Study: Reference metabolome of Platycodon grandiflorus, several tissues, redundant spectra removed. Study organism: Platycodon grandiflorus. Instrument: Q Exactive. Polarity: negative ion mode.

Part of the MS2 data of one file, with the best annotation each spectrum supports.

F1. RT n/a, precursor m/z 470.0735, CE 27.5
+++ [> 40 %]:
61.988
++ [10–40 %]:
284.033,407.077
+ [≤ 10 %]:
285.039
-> No confident match or formula.

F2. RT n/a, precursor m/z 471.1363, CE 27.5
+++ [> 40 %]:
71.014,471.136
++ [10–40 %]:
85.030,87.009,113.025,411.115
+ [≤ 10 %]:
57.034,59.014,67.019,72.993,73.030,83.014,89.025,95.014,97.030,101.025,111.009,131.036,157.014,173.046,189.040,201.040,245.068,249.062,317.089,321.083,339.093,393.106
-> Composition C17H27O15-; not identified further. Estimated probability 1.00.

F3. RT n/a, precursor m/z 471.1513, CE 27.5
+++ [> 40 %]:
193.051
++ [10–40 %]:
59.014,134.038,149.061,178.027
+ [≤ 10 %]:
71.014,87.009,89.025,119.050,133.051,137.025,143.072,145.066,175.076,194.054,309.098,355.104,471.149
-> Ion C21H27O12-, likely [M-H]- of C21H28O12; structure open. Estimated probability 0.98.

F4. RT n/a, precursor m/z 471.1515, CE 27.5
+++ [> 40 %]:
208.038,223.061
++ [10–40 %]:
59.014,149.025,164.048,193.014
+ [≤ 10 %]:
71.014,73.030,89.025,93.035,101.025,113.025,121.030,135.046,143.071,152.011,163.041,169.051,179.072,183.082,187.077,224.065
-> Peaks explained: 223.061 C11H11O5-, 193.014 C9H5O5-, 149.025 C8H5O3-, 59.014 C2H3O2-. Best ion formula, uncertain: C21H27O12-. Estimated probability 0.62.
Possible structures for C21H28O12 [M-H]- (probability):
COc1cc(C=CC(=O)OCC2OC(OC(C)(C)C(=O)O)C(O)C(O)C2O)cc(OC)c1O, p=20%
none of these, p=80%

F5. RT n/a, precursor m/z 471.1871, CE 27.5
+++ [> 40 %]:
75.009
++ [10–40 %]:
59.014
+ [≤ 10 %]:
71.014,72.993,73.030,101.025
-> Best ion formula, uncertain: C22H31O11-. Estimated probability 0.86.
